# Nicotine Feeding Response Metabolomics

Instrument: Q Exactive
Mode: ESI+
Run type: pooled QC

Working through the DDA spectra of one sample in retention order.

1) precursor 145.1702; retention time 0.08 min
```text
62.929:4
84.960:5
100.112:100 (C6H14N+ (C2H7N lost))
101.116:6
103.956:6
121.966:28
122.019:7
123.965:11
```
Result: Likely formula C8H20N2 ([M+H]+, ion C8H21N2+). Class: Organonitrogen compounds. (p = 0.93).
Possible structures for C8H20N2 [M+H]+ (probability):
N,N'-diethylbutane-1,4-diamine, CCNCCCCNCC 0.17
other 0.83

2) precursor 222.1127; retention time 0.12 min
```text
58.066:51 (C3H8N+ (C9H8O3 lost))
113.964:25
119.049:58 (C8H7O+ (C4H9NO2 lost))
141.959:31
155.975:25
159.969:23
165.055:23 (C9H9O3+ (C3H7N lost))
178.123:47 (C11H16NO+ (CO2 lost))
200.973:20
222.113:100 (C12H16NO3+ (precursor))
```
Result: Ion formula C12H16NO3+; adduct and structure open. (p = 1.00)

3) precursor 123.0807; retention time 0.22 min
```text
67.055:7 (C5H7+ (C3H4O lost))
79.018:3 (C5H3O+ (C3H8 lost))
81.070:6 (C6H9+ (C2H2O lost))
91.891:3
95.049:5 (C6H7O+ (C2H4 lost))
95.086:11 (C7H11+ (CO lost))
96.044:8
96.081:3
100.024:6
123.081:100 (C8H11O+ (precursor))
```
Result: Likely formula C8H10O ([M+H]+, ion C8H11O+). (p = 0.91)

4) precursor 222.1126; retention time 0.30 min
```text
58.066:63 (C3H8N+ (C9H8O3 lost))
93.070:25 (C7H9+ (C5H7NO3 lost))
113.964:23
119.049:54 (C8H7O+ (C4H9NO2 lost))
135.044:17 (C8H7O2+ (C4H9NO lost))
141.959:17
159.969:18
165.055:25 (C9H9O3+ (C3H7N lost))
178.123:56 (C11H16NO+ (CO2 lost))
222.113:100 (C12H16NO3+ (precursor))
```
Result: Ion formula C12H16NO3+; adduct and structure open. (p = 1.00)

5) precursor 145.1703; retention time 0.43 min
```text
62.929:5
84.960:10
100.112:100 (C6H14N+ (C2H7N lost))
101.116:7
103.956:7
118.065:4
121.966:32
122.019:5
123.965:14
128.020:7
```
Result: Likely formula C8H20N2 ([M+H]+, ion C8H21N2+). Class: Organonitrogen compounds. (p = 0.92).
Possible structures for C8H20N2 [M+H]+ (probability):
N,N'-diethylbutane-1,4-diamine, CCNCCCCNCC 0.17
other 0.83

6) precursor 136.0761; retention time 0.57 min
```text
55.935:9
73.065:6
81.070:10 (C6H9+ (C2HNO lost))
90.948:6
91.054:100 (C7H7+ (CH3NO lost))
92.058:11
95.086:9
120.048:7
128.951:20
136.076:42 (C8H10NO+ (precursor))
```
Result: Ion formula C8H10NO+; adduct and structure open. Class: Benzene and substituted derivatives. (p = 0.99)

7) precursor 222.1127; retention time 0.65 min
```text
58.066:51 (C3H8N+ (C9H8O3 lost))
91.054:19 (C7H7+ (C5H9NO3 lost))
93.070:16 (C7H9+ (C5H7NO3 lost))
113.964:18
119.049:51 (C8H7O+ (C4H9NO2 lost))
141.959:21
155.975:15
165.055:21 (C9H9O3+ (C3H7N lost))
178.123:42 (C11H16NO+ (CO2 lost))
222.113:100 (C12H16NO3+ (precursor))
```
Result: Ion formula C12H16NO3+; adduct and structure open. (p = 1.00)

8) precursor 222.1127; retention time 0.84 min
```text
58.066:29 (C3H8N+ (C9H8O3 lost))
91.054:9 (C7H7+ (C5H9NO3 lost))
93.070:10 (C7H9+ (C5H7NO3 lost))
119.049:28 (C8H7O+ (C4H9NO2 lost))
135.044:8 (C8H7O2+ (C4H9NO lost))
155.975:8
163.039:6 (C9H7O3+ (C3H9N lost))
165.055:13 (C9H9O3+ (C3H7N lost))
178.123:26 (C11H16NO+ (CO2 lost))
222.113:100 (C12H16NO3+ (precursor))
```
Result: Ion formula C12H16NO3+; adduct and structure open. (p = 1.00)

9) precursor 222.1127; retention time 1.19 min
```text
58.066:65 (C3H8N+ (C9H8O3 lost))
91.054:23 (C7H7+ (C5H9NO3 lost))
93.070:19 (C7H9+ (C5H7NO3 lost))
113.964:18
119.049:64 (C8H7O+ (C4H9NO2 lost))
135.044:17 (C8H7O2+ (C4H9NO lost))
141.959:18
165.055:23 (C9H9O3+ (C3H7N lost))
178.123:60 (C11H16NO+ (CO2 lost))
222.113:100 (C12H16NO3+ (precursor))
```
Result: Ion formula C12H16NO3+; adduct and structure open. (p = 1.00)

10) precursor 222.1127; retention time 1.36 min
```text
58.066:59 (C3H8N+ (C9H8O3 lost))
91.054:13 (C7H7+ (C5H9NO3 lost))
93.070:15 (C7H9+ (C5H7NO3 lost))
119.049:51 (C8H7O+ (C4H9NO2 lost))
135.044:14 (C8H7O2+ (C4H9NO lost))
163.039:15 (C9H7O3+ (C3H9N lost))
165.055:24 (C9H9O3+ (C3H7N lost))
178.123:48 (C11H16NO+ (CO2 lost))
200.973:13
222.113:100 (C12H16NO3+ (precursor))
```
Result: Ion formula C12H16NO3+; adduct and structure open. (p = 1.00)

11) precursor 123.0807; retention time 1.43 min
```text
56.965:12
70.013:16
79.018:62 (C5H3O+ (C3H8 lost))
81.070:7 (C6H9+ (C2H2O lost))
88.023:33
95.049:8 (C6H7O+ (C2H4 lost))
95.086:12 (C7H11+ (CO lost))
96.044:10
100.024:13
123.081:100 (C8H11O+ (precursor))
```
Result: Likely formula C8H10O ([M+H]+, ion C8H11O+). (p = 0.95)

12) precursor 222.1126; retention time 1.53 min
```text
58.066:57 (C3H8N+ (C9H8O3 lost))
91.054:21 (C7H7+ (C5H9NO3 lost))
93.070:21 (C7H9+ (C5H7NO3 lost))
119.049:59 (C8H7O+ (C4H9NO2 lost))
121.065:16 (C8H9O+ (C4H7NO2 lost))
135.044:17 (C8H7O2+ (C4H9NO lost))
165.055:22 (C9H9O3+ (C3H7N lost))
178.123:51 (C11H16NO+ (CO2 lost))
200.973:14
222.113:100 (C12H16NO3+ (precursor))
```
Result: Ion formula C12H16NO3+; adduct and structure open. (p = 1.00)

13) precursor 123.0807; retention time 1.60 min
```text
55.935:4
67.055:6 (C5H7+ (C3H4O lost))
81.070:4 (C6H9+ (C2H2O lost))
95.049:9 (C6H7O+ (C2H4 lost))
95.086:9 (C7H11+ (CO lost))
96.045:5
100.024:4
105.070:4 (C8H9+ (H2O lost))
118.035:3
123.081:100 (C8H11O+ (precursor))
```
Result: Ion formula C8H11O+; adduct and structure open. (p = 0.96).
Possible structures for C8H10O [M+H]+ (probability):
3,3a,4,5-tetrahydro-1H-pentalen-2-one, O=C1CC2=CCCC2C1 0.05
cyclohepta-1,5-diene-1-carbaldehyde, O=CC1=CCCC=CC1 0.04
4-Ethylphenol, CCc1ccc(O)cc1 0.03
other 0.88

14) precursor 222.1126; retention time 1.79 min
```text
58.066:46 (C3H8N+ (C9H8O3 lost))
91.054:19 (C7H7+ (C5H9NO3 lost))
93.070:17 (C7H9+ (C5H7NO3 lost))
119.049:60 (C8H7O+ (C4H9NO2 lost))
135.044:17 (C8H7O2+ (C4H9NO lost))
141.959:16
155.975:15
165.055:21 (C9H9O3+ (C3H7N lost))
178.123:44 (C11H16NO+ (CO2 lost))
222.113:100 (C12H16NO3+ (precursor))
```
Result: Ion formula C12H16NO3+; adduct and structure open. (p = 1.00)

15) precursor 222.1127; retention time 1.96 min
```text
58.066:60 (C3H8N+ (C9H8O3 lost))
91.054:21 (C7H7+ (C5H9NO3 lost))
93.070:18 (C7H9+ (C5H7NO3 lost))
113.964:16
119.049:55 (C8H7O+ (C4H9NO2 lost))
141.959:15
155.975:18
165.055:30 (C9H9O3+ (C3H7N lost))
178.123:45 (C11H16NO+ (CO2 lost))
222.113:100 (C12H16NO3+ (precursor))
```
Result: Ion formula C12H16NO3+; adduct and structure open. (p = 1.00)

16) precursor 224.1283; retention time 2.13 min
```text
58.066:13 (C3H8N+ (C9H10O3 lost))
79.054:13 (C6H7+ (C6H11NO3 lost))
93.070:32 (C7H9+ (C5H9NO3 lost))
113.964:14
121.065:19 (C8H9O+ (C4H9NO2 lost))
141.959:10
155.975:13
165.055:39 (C9H9O3+ (C3H9N lost))
200.973:13
224.128:100 (C12H18NO3+ (precursor))
```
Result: Ion formula C12H18NO3+; adduct and structure open. (p = 1.00)

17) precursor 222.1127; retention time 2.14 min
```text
58.066:51 (C3H8N+ (C9H8O3 lost))
91.054:14 (C7H7+ (C5H9NO3 lost))
93.070:15 (C7H9+ (C5H7NO3 lost))
113.964:15
119.049:48 (C8H7O+ (C4H9NO2 lost))
135.044:14 (C8H7O2+ (C4H9NO lost))
141.959:18
165.055:18 (C9H9O3+ (C3H7N lost))
178.123:48 (C11H16NO+ (CO2 lost))
222.113:100 (C12H16NO3+ (precursor))
```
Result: Ion formula C12H16NO3+; adduct and structure open. (p = 1.00)

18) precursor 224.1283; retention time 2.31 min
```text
58.066:13 (C3H8N+ (C9H10O3 lost))
79.054:10 (C6H7+ (C6H11NO3 lost))
93.070:34 (C7H9+ (C5H9NO3 lost))
113.964:10
121.065:21 (C8H9O+ (C4H9NO2 lost))
141.959:8
155.975:10
165.055:43 (C9H9O3+ (C3H9N lost))
200.973:8
224.128:100 (C12H18NO3+ (precursor))
```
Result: Ion formula C12H18NO3+; adduct and structure open. (p = 1.00)

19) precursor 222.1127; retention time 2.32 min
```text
58.066:57 (C3H8N+ (C9H8O3 lost))
91.054:14 (C7H7+ (C5H9NO3 lost))
93.070:21 (C7H9+ (C5H7NO3 lost))
113.964:12
119.049:52 (C8H7O+ (C4H9NO2 lost))
121.065:15 (C8H9O+ (C4H7NO2 lost))
141.959:12
165.055:23 (C9H9O3+ (C3H7N lost))
178.123:51 (C11H16NO+ (CO2 lost))
222.113:100 (C12H16NO3+ (precursor))
```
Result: Ion formula C12H16NO3+; adduct and structure open. (p = 1.00)

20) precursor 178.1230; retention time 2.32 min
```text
58.066:15 (C3H8N+ (C8H8O lost))
60.045:19 (C2H6NO+ (C9H10 lost))
88.022:12
91.054:53 (C7H7+ (C4H9NO lost))
119.049:41 (C8H7O+ (C3H9N lost))
121.065:38 (C8H9O+ (C3H7N lost))
131.975:27
137.097:13 (C9H13O+ (C2H3N lost))
155.975:11
178.123:100 (C11H16NO+ (precursor))
```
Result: Ion formula C11H16NO+; adduct and structure open. (p = 0.99)

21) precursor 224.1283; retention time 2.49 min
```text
58.066:16 (C3H8N+ (C9H10O3 lost))
60.081:10 (C3H10N+ (C9H8O3 lost))
79.054:12 (C6H7+ (C6H11NO3 lost))
93.070:35 (C7H9+ (C5H9NO3 lost))
113.964:16
121.065:20 (C8H9O+ (C4H9NO2 lost))
155.975:10
165.055:47 (C9H9O3+ (C3H9N lost))
200.973:12
224.128:100 (C12H18NO3+ (precursor))
```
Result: Ion formula C12H18NO3+; adduct and structure open. (p = 1.00)

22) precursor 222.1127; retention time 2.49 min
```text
58.066:51 (C3H8N+ (C9H8O3 lost))
91.054:18 (C7H7+ (C5H9NO3 lost))
93.070:13 (C7H9+ (C5H7NO3 lost))
113.964:12
119.049:58 (C8H7O+ (C4H9NO2 lost))
141.959:15
163.039:16 (C9H7O3+ (C3H9N lost))
165.055:28 (C9H9O3+ (C3H7N lost))
178.123:53 (C11H16NO+ (CO2 lost))
222.113:100 (C12H16NO3+ (precursor))
```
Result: Ion formula C12H16NO3+; adduct and structure open. (p = 1.00)

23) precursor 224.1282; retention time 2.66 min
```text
58.066:15 (C3H8N+ (C9H10O3 lost))
79.054:11 (C6H7+ (C6H11NO3 lost))
93.070:33 (C7H9+ (C5H9NO3 lost))
113.964:11
121.065:23 (C8H9O+ (C4H9NO2 lost))
141.959:10
155.975:9
165.055:41 (C9H9O3+ (C3H9N lost))
200.973:9
224.128:100 (C12H18NO3+ (precursor))
```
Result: Ion formula C12H18NO3+; adduct and structure open. (p = 1.00)

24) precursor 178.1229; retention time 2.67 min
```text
58.066:20 (C3H8N+ (C8H8O lost))
60.045:7 (C2H6NO+ (C9H10 lost))
88.022:9
91.054:31 (C7H7+ (C4H9NO lost))
119.049:54 (C8H7O+ (C3H9N lost))
120.053:4
121.065:14 (C8H9O+ (C3H7N lost))
131.975:6
137.097:6 (C9H13O+ (C2H3N lost))
178.123:100 (C11H16NO+ (precursor))
```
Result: Ion formula C11H16NO+; adduct and structure open. (p = 1.00).
Possible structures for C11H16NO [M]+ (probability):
(3-formylphenyl)methyl-trimethylazanium, C[N+](C)(C)Cc1cccc(C=O)c1 0.17
(2-formylphenyl)methyl-trimethylazanium, C[N+](C)(C)Cc1ccccc1C=O 0.17
trimethyl(phenacyl)azanium, C[N+](C)(C)CC(=O)c1ccccc1 0.16
(4-formylphenyl)methyl-trimethylazanium, C[N+](C)(C)Cc1ccc(C=O)cc1 0.04
other 0.46

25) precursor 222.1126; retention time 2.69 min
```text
58.066:71 (C3H8N+ (C9H8O3 lost))
91.054:20 (C7H7+ (C5H9NO3 lost))
93.070:19 (C7H9+ (C5H7NO3 lost))
119.049:74 (C8H7O+ (C4H9NO2 lost))
135.044:16 (C8H7O2+ (C4H9NO lost))
159.969:14
165.055:25 (C9H9O3+ (C3H7N lost))
178.123:61 (C11H16NO+ (CO2 lost))
186.091:28
222.113:100 (C12H16NO3+ (precursor))
```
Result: Ion formula C12H16NO3+; adduct and structure open. (p = 1.00)

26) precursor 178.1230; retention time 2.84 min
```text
58.066:21 (C3H8N+ (C8H8O lost))
60.045:8 (C2H6NO+ (C9H10 lost))
88.022:14
91.054:31 (C7H7+ (C4H9NO lost))
119.049:42 (C8H7O+ (C3H9N lost))
120.053:6
121.065:23 (C8H9O+ (C3H7N lost))
131.974:11
132.970:5
178.123:100 (C11H16NO+ (precursor))
```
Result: Ion formula C11H16NO+; adduct and structure open. (p = 1.00).
Possible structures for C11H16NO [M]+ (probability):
trimethyl(phenacyl)azanium, C[N+](C)(C)CC(=O)c1ccccc1 0.30
(2-formylphenyl)methyl-trimethylazanium, C[N+](C)(C)Cc1ccccc1C=O 0.23
(3-formylphenyl)methyl-trimethylazanium, C[N+](C)(C)Cc1cccc(C=O)c1 0.08
(4-formylphenyl)methyl-trimethylazanium, C[N+](C)(C)Cc1ccc(C=O)cc1 0.05
other 0.34

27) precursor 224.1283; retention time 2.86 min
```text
58.066:12 (C3H8N+ (C9H10O3 lost))
79.054:13 (C6H7+ (C6H11NO3 lost))
93.070:35 (C7H9+ (C5H9NO3 lost))
113.964:11
121.065:24 (C8H9O+ (C4H9NO2 lost))
141.959:9
155.975:10
165.055:42 (C9H9O3+ (C3H9N lost))
200.973:9
224.128:100 (C12H18NO3+ (precursor))
```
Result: Ion formula C12H18NO3+; adduct and structure open. (p = 1.00)

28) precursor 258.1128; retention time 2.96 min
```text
81.108:4
198.092:32 (C13H12NO+ (C2H4O2 lost))
216.952:7
223.133:6
224.108:4
226.086:29 (C14H12NO2+ (CH4O lost))
227.090:5
228.066:5 (C13H10NO3+ (C2H6 lost))
230.968:5
258.113:100 (C15H16NO3+ (precursor))
```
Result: Ion formula C15H16NO3+; adduct and structure open. (p = 0.95)

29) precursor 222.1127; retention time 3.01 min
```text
58.066:59 (C3H8N+ (C9H8O3 lost))
91.054:16 (C7H7+ (C5H9NO3 lost))
93.070:19 (C7H9+ (C5H7NO3 lost))
113.964:16
119.049:59 (C8H7O+ (C4H9NO2 lost))
141.959:17
155.975:16
165.055:29 (C9H9O3+ (C3H7N lost))
178.123:54 (C11H16NO+ (CO2 lost))
222.113:100 (C12H16NO3+ (precursor))
```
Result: Ion formula C12H16NO3+; adduct and structure open. (p = 1.00)

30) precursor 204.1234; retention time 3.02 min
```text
81.070:11 (C6H9+ (C3H9NO4 lost))
90.977:17
109.065:100 (C7H9O+ (C2H9NO3 lost))
110.068:8
111.044:11 (C6H7O2+ (C3H11NO2 lost))
123.081:21 (C8H11O+ (CH7NO3 lost))
141.091:8 (C8H13O2+ (CH5NO2 lost))
145.065:9
169.086:70 (C9H13O3+ (H2O + NH3 lost))
170.089:6
```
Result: Likely formula C9H14O4 ([M+NH4]+, ion C9H18NO4+). Class: Lactones. (p = 0.95).
Possible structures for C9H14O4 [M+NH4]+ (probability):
3-(2,2-dimethyl-5-oxooxolan-3-yl)propanoic acid, CC1(C)OC(=O)CC1CCC(=O)O 0.06
3-hydroxy-5,5-dimethyl-3-(2-oxopropyl)oxolan-2-one, CC(=O)CC1(O)CC(C)(C)OC1=O 0.04
other 0.90

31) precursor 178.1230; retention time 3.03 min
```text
58.066:22 (C3H8N+ (C8H8O lost))
60.045:11 (C2H6NO+ (C9H10 lost))
88.022:7
91.054:24 (C7H7+ (C4H9NO lost))
119.049:40 (C8H7O+ (C3H9N lost))
121.065:17 (C8H9O+ (C3H7N lost))
131.975:6
134.097:5 (C9H12N+ (C2H4O lost))
155.975:6
178.123:100 (C11H16NO+ (precursor))
```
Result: Ion formula C11H16NO+; adduct and structure open. (p = 1.00).
Possible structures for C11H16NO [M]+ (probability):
(3-formylphenyl)methyl-trimethylazanium, C[N+](C)(C)Cc1cccc(C=O)c1 0.17
(2-formylphenyl)methyl-trimethylazanium, C[N+](C)(C)Cc1ccccc1C=O 0.17
trimethyl(phenacyl)azanium, C[N+](C)(C)CC(=O)c1ccccc1 0.16
(4-formylphenyl)methyl-trimethylazanium, C[N+](C)(C)Cc1ccc(C=O)cc1 0.04
other 0.46

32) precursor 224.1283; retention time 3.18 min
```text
58.066:14 (C3H8N+ (C9H10O3 lost))
60.081:9 (C3H10N+ (C9H8O3 lost))
79.054:10 (C6H7+ (C6H11NO3 lost))
93.070:37 (C7H9+ (C5H9NO3 lost))
113.964:16
121.065:19 (C8H9O+ (C4H9NO2 lost))
141.959:11
165.055:40 (C9H9O3+ (C3H9N lost))
200.973:9
224.128:100 (C12H18NO3+ (precursor))
```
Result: Ion formula C12H18NO3+; adduct and structure open. (p = 1.00)

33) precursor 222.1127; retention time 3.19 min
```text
58.066:68 (C3H8N+ (C9H8O3 lost))
91.054:18 (C7H7+ (C5H9NO3 lost))
93.070:16 (C7H9+ (C5H7NO3 lost))
113.964:19
119.049:58 (C8H7O+ (C4H9NO2 lost))
135.044:14 (C8H7O2+ (C4H9NO lost))
141.959:18
165.055:22 (C9H9O3+ (C3H7N lost))
178.123:48 (C11H16NO+ (CO2 lost))
222.113:100 (C12H16NO3+ (precursor))
```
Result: Ion formula C12H16NO3+; adduct and structure open. (p = 1.00)

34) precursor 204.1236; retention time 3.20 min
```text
81.070:14 (C6H9+ (C3H9NO4 lost))
90.977:18
91.891:8
109.065:100 (C7H9O+ (C2H9NO3 lost))
110.068:11
111.044:10 (C6H7O2+ (C3H11NO2 lost))
123.081:19 (C8H11O+ (CH7NO3 lost))
127.076:10 (C7H11O2+ (C2H7NO2 lost))
141.091:11 (C8H13O2+ (CH5NO2 lost))
169.086:94 (C9H13O3+ (H2O + NH3 lost))
```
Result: Likely formula C9H14O4 ([M+NH4]+, ion C9H18NO4+). Class: Lactones. (p = 0.95).
Possible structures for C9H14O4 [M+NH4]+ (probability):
3-(2,2-dimethyl-5-oxooxolan-3-yl)propanoic acid, CC1(C)OC(=O)CC1CCC(=O)O 0.06
3-hydroxy-5,5-dimethyl-3-(2-oxopropyl)oxolan-2-one, CC(=O)CC1(O)CC(C)(C)OC1=O 0.04
other 0.90

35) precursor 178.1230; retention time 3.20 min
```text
58.066:21 (C3H8N+ (C8H8O lost))
60.045:13 (C2H6NO+ (C9H10 lost))
88.022:14
91.054:33 (C7H7+ (C4H9NO lost))
119.049:45 (C8H7O+ (C3H9N lost))
121.065:25 (C8H9O+ (C3H7N lost))
131.975:10
137.096:12 (C9H13O+ (C2H3N lost))
161.096:10 (C11H13O+ (NH3 lost))
178.123:100 (C11H16NO+ (precursor))
```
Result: Ion formula C11H16NO+; adduct and structure open. (p = 0.99).
Possible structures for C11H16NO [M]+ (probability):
(2-formylphenyl)methyl-trimethylazanium, C[N+](C)(C)Cc1ccccc1C=O 0.19
[(E)-2-(4-hydroxyphenyl)ethenyl]-trimethylazanium, C[N+](C)(C)C=Cc1ccc(O)cc1 0.09
(3-formylphenyl)methyl-trimethylazanium, C[N+](C)(C)Cc1cccc(C=O)c1 0.05
trimethyl(phenacyl)azanium, C[N+](C)(C)CC(=O)c1ccccc1 0.04
other 0.63

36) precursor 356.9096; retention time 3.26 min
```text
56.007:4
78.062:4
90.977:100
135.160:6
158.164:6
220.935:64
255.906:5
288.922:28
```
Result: Unknown.

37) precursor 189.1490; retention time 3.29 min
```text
67.055:12 (C5H7+ (C5H14O3 lost))
71.049:100 (C4H7O+ (C6H14O2 lost))
79.054:7 (C6H7+ (C4H14O3 lost))
85.065:27 (C5H9O+ (C5H12O2 lost))
93.070:14 (C7H9+ (C3H12O3 lost))
107.086:15 (C8H11+ (C2H10O3 lost))
109.101:8 (C8H13+ (C2H8O3 lost))
135.117:17 (C10H15+ (3 H2O lost))
153.128:13 (C10H17O+ (2 H2O lost))
171.138:40 (C10H19O2+ (H2O lost))
```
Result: Likely formula C10H20O3 ([M+H]+, ion C10H21O3+). (p = 0.96).
Possible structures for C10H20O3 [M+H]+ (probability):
10-Hydroxydecanoic acid, O=C(O)CCCCCCCCCO 0.06
2,6-Dimethyl-7-octene-2,3,6-triol, C=CC(C)(O)CCC(O)C(C)(C)O 0.04
other 0.90

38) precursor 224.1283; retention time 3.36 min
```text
58.066:16 (C3H8N+ (C9H10O3 lost))
79.054:11 (C6H7+ (C6H11NO3 lost))
93.070:34 (C7H9+ (C5H9NO3 lost))
113.964:15
121.065:23 (C8H9O+ (C4H9NO2 lost))
141.959:13
155.975:9
159.969:10
165.055:46 (C9H9O3+ (C3H9N lost))
224.128:100 (C12H18NO3+ (precursor))
```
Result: Ion formula C12H18NO3+; adduct and structure open. (p = 1.00)
